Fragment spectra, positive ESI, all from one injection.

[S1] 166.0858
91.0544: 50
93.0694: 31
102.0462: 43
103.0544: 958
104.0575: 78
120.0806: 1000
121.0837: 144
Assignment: [M+H]+ of C9H11NO2: Phenylalanine, NC(Cc1ccccc1)C(=O)O. Likely class: Carboxylic acids and derivatives. tR 33 s.
Chance of each structure for C9H11NO2 [M+H]+: Phenylalanine, NC(Cc1ccccc1)C(=O)O 0.93; something else 0.07

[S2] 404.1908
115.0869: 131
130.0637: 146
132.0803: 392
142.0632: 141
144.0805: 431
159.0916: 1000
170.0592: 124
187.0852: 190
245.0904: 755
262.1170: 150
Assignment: Ion C19H26N5O5+, likely [M+H]+ of C19H25N5O5; structure open. Likely class: Polypeptides. tR 114 s.
Chance of each structure for C19H25N5O5 [M+H]+: CC(N)C(=O)NC(C)C(=O)NC(Cc1c[nH]c2ccccc12)C(=O)NCC(=O)O (in silico) 0.22; something else 0.78

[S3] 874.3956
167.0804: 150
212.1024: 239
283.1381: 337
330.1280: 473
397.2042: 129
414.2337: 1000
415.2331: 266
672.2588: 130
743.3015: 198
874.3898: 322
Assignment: Ion C36H60N9O14S+, likely [M+H]+ of C36H59N9O14S; structure open. Likely class: Carboxylic acids and derivatives. tR 238 s.

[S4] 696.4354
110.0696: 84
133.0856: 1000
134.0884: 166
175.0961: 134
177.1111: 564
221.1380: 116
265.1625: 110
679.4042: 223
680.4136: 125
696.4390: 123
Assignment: [M+NH4]+ of C30H62O16: HO-PEG15-OH, OCCOCCOCCOCCOCCOCCOCCOCCOCCOCCOCCOCCOCCOCCOCCO. Likely class: Organooxygen compounds. tR 250 s.
Chance of each structure for C30H62O16 [M+NH4]+: HO-PEG15-OH, OCCOCCOCCOCCOCCOCCOCCOCCOCCOCCOCCOCCOCCOCCOCCO 0.91; something else 0.09

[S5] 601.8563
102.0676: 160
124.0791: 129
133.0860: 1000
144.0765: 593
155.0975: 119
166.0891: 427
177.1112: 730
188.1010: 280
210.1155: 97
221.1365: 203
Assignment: Unknown. tR 300 s.

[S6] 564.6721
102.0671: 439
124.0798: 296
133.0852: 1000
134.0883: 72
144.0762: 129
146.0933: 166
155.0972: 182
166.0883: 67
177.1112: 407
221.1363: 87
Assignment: No annotation. tR 330 s.

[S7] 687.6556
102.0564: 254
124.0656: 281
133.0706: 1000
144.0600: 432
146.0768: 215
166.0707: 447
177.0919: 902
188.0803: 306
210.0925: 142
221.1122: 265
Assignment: Not annotated. tR 343 s.

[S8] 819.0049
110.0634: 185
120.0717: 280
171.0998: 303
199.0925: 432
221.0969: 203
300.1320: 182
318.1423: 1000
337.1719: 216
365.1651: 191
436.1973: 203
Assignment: No annotation. tR 345 s.

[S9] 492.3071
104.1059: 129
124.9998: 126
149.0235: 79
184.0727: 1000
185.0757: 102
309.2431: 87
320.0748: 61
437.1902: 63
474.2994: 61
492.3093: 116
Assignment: Fragments: 184.0727 C5H15NO4P+, 124.9998 C2H6O4P+, 104.1059 C5H14NO+. LPC 16:2, C24H46NO7P, [M+H]+; lysophosphatidylcholine by its class-specific fragments. The chain is known only by its carbons and double bonds. tR 479 s.

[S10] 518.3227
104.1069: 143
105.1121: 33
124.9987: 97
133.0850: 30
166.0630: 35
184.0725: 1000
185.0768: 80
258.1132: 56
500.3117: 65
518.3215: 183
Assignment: Fragments are those of a lysophosphatidylcholine. Mass fits LPC 18:3, C26H48NO7P, as [M+H]+. tR 484 s.

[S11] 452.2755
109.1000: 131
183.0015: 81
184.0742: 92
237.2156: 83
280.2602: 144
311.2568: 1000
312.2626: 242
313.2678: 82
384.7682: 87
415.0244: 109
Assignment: The ion is C21H43NO7P+. tR 487 s.

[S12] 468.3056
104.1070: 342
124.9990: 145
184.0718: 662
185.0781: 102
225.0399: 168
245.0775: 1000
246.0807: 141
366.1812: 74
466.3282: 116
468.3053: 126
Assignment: LPC 14:0, C22H46NO7P, [M+H]+; lysophosphatidylcholine by its class-specific fragments. tR 488 s.

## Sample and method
Organism: Homo sapiens
Instrument: maXis
Study design: Human gastrointestinal mucosal biopsies and stool were profiled by untargeted LC-MS metabolomics. Aqueous and organic extraction fractions were measured separately.
Method: aqueous extract, maXis
Material: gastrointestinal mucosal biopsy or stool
Title: Human dataset
